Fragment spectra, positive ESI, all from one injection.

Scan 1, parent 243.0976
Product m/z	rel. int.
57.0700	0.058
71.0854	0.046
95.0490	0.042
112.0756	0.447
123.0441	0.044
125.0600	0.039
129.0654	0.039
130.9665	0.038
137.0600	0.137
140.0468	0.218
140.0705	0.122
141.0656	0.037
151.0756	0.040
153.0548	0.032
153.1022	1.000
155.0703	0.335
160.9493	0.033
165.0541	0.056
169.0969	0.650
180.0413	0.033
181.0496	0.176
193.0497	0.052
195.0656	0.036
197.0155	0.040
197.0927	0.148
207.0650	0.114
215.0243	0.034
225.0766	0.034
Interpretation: Main product ions: 169.0969 C8H13N2O2+, 153.1022 C8H13N2O+, 112.0756 C6H10NO+. Likely formula C10H14N2O5 ([M+H]+, ion C10H15N2O5+). Confidence 0.92. RT = 259 s

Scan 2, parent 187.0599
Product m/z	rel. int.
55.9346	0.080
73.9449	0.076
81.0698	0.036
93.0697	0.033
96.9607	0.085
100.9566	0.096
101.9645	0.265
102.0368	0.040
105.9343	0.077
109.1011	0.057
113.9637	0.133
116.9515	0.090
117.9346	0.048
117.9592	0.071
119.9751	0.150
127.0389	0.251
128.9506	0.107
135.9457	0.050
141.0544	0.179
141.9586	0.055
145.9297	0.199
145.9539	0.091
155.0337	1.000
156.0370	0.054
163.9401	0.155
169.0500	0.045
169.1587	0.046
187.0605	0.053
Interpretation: Likely formula C8H10O5 ([M+H]+, ion C8H11O5+). Confidence 0.97. RT = 306 s.
Ranked candidates for C8H10O5 [M+H]+: methyl 2-(3-methoxy-5-oxo-2H-furan-2-yl)acetate, COC(=O)CC1OC(=O)C=C1OC (32%); methyl 5-hydroxy-4,5-dimethyl-2-oxofuran-3-carboxylate, COC(=O)C1=C(C)C(C)(O)OC1=O (4%); not listed (64%)

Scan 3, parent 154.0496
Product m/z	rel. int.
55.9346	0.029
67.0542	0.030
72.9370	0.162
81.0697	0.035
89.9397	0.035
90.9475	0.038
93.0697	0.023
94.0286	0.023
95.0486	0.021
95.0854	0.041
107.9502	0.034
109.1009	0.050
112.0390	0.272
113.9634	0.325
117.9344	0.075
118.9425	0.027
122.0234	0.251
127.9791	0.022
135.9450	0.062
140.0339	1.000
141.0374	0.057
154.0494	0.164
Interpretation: Fragment formulas: 140.0339 C6H6NO3+, 122.0234 C6H4NO2+, 112.0390 C5H6NO2+. Likely formula C7H7NO3 ([M+H]+, ion C7H8NO3+). Confidence 0.94. RT = 317 s

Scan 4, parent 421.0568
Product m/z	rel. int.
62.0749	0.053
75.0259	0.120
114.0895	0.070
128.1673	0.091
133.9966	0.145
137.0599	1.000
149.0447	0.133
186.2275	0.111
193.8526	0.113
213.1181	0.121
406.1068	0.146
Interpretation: Unknown. RT = 331 s

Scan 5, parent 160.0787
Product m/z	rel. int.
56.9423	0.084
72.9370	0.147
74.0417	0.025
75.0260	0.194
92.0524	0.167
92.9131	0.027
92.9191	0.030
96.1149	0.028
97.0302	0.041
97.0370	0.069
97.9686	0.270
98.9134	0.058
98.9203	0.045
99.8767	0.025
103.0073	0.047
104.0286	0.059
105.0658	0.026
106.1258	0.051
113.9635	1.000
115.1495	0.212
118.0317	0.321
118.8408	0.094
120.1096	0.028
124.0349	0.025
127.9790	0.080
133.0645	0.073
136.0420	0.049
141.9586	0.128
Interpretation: No confident match or formula. RT = 332 s

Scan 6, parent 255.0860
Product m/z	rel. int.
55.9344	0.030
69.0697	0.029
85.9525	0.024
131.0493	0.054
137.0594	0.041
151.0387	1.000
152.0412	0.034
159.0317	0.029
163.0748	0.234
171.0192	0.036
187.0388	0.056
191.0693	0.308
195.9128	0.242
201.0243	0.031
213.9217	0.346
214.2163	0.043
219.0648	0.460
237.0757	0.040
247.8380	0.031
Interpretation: Assigned ions: 219.0648 C12H11O4+, 191.0693 C11H11O3+, 163.0748 C10H11O2+, 151.0387 C8H7O3+. Likely formula C12H14O6 ([M+H]+, ion C12H15O6+). Likely class: Organooxygen compounds. Confidence 0.99. RT = 338 s

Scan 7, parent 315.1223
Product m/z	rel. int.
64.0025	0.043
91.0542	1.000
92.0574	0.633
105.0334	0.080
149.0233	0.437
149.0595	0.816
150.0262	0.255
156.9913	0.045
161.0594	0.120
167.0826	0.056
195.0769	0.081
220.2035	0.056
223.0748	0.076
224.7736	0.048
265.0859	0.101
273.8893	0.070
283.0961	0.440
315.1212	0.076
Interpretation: Fragment formulas: 283.0961 C17H15O4+, 265.0859 C17H13O3+, 161.0594 C10H9O2+, 149.0595 C9H9O2+, 149.0233 C8H5O3+, 91.0542 C7H7+. Likely formula C18H18O5 ([M+H]+, ion C18H19O5+). Confidence 0.91. RT = 353 s

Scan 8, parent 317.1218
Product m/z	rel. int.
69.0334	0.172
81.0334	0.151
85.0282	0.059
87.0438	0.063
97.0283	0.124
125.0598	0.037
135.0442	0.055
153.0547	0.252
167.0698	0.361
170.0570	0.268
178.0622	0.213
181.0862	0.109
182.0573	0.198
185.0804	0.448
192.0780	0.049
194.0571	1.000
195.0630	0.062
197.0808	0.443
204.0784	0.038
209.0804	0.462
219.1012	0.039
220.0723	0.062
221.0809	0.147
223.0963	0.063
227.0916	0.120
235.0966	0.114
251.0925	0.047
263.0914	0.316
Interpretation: Peaks explained: 209.0804 C11H13O4+, 197.0808 C10H13O4+, 185.0804 C9H13O4+. Likely formula C14H20O8 ([M+H]+, ion C14H21O8+). Confidence 0.96. RT = 370 s

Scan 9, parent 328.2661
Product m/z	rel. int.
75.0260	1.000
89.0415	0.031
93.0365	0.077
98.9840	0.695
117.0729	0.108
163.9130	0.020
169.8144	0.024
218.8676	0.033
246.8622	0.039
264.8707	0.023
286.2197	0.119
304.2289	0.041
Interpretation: Not annotated. RT = 405 s

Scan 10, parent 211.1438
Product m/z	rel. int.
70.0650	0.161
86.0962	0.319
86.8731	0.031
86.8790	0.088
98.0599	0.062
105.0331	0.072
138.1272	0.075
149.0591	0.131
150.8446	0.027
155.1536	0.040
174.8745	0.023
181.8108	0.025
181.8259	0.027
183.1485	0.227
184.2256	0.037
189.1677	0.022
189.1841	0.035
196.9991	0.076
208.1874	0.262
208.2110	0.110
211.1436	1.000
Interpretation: Fragments: 183.1485 C10H19N2O+, 86.0962 C5H12N+, 70.0650 C4H8N+. Ion formula C11H19N2O2+; adduct and structure open. Confidence 0.99. RT = 407 s.
Ranked candidates for C11H18N2O2 [M+H]+: Cyclo(proline-leucine), CC(C)CC1NC(=O)C2CCCN2C1=O (24%); not listed (76%)

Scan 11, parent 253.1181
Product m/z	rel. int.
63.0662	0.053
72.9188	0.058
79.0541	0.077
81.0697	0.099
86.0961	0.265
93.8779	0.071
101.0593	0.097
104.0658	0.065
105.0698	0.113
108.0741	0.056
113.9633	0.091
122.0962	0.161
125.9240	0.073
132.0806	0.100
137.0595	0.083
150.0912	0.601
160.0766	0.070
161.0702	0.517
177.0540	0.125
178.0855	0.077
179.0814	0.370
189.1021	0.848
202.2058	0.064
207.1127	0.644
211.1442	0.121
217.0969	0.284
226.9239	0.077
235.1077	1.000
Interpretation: Assigned ions: 235.1077 C12H15N2O3+, 207.1127 C11H15N2O2+, 189.1021 C11H13N2O+. Likely formula C12H16N2O4 ([M+H]+, ion C12H17N2O4+). Confidence 0.83. RT = 408 s.
Ranked candidates for C12H16N2O4 [M+H]+: CN1C(=O)NC(=O)C(C)(C2=CC(O)CCC2)C1=O (8%); 3-ethyl-2,5-pyrazinedipropanoic acid, CCc1nc(CCC(=O)O)cnc1CCC(=O)O (5%); not listed (87%)

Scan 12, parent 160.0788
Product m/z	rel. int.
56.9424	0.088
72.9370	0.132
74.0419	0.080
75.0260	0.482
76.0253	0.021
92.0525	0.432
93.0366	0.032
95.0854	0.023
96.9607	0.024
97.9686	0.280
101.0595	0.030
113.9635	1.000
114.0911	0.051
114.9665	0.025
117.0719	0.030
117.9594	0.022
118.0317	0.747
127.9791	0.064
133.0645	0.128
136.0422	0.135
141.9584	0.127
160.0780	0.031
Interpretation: No annotation. RT = 414 s

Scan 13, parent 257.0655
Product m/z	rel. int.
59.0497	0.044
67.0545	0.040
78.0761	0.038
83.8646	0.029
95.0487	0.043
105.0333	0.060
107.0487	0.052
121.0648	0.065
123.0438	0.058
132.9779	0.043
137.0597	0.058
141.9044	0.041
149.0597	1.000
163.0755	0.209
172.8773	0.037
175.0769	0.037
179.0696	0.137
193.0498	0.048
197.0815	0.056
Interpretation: Main product ions: 179.0696 C10H11O3+, 149.0597 C9H9O2+, 121.0648 C8H9O+. Best ion formula, uncertain: C11H13O7+. Confidence 0.79. RT = 421 s

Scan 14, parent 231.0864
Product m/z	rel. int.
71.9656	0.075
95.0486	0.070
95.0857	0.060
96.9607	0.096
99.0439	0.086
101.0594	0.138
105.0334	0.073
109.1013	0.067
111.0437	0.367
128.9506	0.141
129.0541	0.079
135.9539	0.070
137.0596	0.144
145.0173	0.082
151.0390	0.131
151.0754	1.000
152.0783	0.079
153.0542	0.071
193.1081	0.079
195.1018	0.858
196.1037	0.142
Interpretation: Ion formula C10H15O6+; adduct and structure open. This ion alone may not settle the call. Confidence 0.92. RT = 429 s

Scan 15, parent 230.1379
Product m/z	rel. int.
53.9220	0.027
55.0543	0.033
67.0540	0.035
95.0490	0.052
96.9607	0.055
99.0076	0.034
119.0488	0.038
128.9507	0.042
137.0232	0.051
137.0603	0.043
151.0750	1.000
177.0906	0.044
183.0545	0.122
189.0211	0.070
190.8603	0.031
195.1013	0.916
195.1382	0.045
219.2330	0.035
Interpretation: Fragment formulas: 195.1013 C11H15O3+, 177.0906 C11H13O2+, 151.0750 C9H11O2+, 95.0490 C6H7O+. Likely formula C11H16O4 ([M+NH4]+, ion C11H20NO4+). Confidence 0.93. RT = 434 s

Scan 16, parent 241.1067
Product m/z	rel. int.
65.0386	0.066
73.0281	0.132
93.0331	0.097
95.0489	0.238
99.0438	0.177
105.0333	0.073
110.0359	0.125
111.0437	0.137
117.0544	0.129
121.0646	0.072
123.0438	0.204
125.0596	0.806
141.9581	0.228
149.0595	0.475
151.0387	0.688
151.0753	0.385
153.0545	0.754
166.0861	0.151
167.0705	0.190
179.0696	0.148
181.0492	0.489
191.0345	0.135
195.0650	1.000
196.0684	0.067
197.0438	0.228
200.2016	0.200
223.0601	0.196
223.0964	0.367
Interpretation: Peaks explained: 195.0650 C10H11O4+, 125.0596 C7H9O2+. Likely formula C12H16O5 ([M+H]+, ion C12H17O5+). Confidence 0.93. RT = 442 s

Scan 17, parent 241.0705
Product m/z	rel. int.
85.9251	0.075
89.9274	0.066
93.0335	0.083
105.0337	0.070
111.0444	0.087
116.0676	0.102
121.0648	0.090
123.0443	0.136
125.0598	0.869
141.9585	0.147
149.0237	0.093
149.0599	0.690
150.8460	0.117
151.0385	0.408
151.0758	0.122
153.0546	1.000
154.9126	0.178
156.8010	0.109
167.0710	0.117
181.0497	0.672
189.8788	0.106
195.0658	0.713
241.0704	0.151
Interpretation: Main product ions: 195.0658 C10H11O4+, 153.0546 C8H9O3+, 125.0598 C7H9O2+. Likely formula C11H12O6 ([M+H]+, ion C11H13O6+). Confidence 0.96. RT = 444 s

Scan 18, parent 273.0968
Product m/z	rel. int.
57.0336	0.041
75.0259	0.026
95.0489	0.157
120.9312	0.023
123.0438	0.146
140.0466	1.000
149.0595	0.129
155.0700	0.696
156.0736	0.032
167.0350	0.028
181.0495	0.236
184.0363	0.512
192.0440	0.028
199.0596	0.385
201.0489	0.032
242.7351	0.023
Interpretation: Peaks explained: 199.0596 C9H11O5+, 155.0700 C8H11O3+. Likely formula C12H16O7 ([M+H]+, ion C12H17O7+). Likely class: Benzene and substituted derivatives. Confidence 0.99. RT = 454 s.
Ranked candidates for C12H16O7 [M+H]+: COc1cc(C(=O)O)cc(OC)c1OCC(O)CO (in silico) (13%); 2,3-dihydroxypropyl 4-hydroxy-3,5-dimethoxybenzoate, COc1cc(C(=O)OCC(O)CO)cc(OC)c1O (10%); COc1cc(C(=O)OC(CO)CO)cc(OC)c1O (10%); COc1cc(C(=O)O)cc(OC)c1OC(CO)CO (in silico) (3%); not listed (64%)

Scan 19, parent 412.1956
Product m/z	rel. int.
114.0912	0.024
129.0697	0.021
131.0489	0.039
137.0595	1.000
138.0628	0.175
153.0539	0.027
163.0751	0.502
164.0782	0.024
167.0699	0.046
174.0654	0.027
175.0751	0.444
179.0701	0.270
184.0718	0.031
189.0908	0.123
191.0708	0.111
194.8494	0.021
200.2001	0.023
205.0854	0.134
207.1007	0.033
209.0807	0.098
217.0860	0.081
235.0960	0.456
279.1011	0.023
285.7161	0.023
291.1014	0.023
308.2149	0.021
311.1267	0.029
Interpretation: Fragments: 163.0751 C10H11O2+, 137.0595 C8H9O2+. Likely formula C20H26O8 ([M+NH4]+, ion C20H30NO8+). Confidence 0.93. RT = 455 s

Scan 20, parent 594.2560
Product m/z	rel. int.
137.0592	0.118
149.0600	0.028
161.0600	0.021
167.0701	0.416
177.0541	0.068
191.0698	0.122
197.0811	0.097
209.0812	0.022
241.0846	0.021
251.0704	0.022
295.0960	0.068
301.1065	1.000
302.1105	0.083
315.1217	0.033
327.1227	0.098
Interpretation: Assigned ions: 301.1065 C17H17O5+, 167.0701 C9H11O3+. Likely formula C29H36O12 ([M+NH4]+, ion C29H40NO12+). Confidence 0.99. RT = 463 s

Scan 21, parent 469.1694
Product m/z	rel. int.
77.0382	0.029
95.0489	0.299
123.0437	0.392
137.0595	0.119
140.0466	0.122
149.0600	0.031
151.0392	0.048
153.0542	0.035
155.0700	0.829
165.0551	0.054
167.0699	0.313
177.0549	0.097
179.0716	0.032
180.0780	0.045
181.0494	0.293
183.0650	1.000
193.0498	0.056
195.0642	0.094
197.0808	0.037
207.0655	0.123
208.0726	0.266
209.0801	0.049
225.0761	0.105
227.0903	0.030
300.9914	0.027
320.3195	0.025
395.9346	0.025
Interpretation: Fragments: 183.0650 C9H11O4+, 167.0699 C9H11O3+, 155.0700 C8H11O3+, 123.0437 C7H7O2+. Ion formula C22H29O11+; adduct and structure open. Confidence 0.98. RT = 470 s

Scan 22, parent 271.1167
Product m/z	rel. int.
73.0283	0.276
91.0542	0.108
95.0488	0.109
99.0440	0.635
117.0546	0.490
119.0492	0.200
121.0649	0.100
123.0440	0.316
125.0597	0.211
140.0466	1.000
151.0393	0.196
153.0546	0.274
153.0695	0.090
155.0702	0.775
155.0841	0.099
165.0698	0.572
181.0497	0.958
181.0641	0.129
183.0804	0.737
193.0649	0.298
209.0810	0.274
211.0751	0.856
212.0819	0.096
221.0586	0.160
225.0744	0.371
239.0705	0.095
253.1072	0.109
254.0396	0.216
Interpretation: Peaks explained: 181.0497 C9H9O4+, 155.0702 C8H11O3+. Likely formula C13H18O6 ([M+H]+, ion C13H19O6+). Confidence 0.96. RT = 472 s

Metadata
The study covers: Aspergillaceae sp., Meruliaceae sp.
MS platform: Q Exactive Plus
Preparation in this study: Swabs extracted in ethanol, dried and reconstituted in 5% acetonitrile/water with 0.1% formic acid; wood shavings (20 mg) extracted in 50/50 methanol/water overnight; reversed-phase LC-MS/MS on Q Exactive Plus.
Extract: 50/50 methanol/water
Material: unwetted wood shavings
Title: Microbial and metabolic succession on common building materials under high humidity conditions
Keywords: metabolomics, built environment, wood
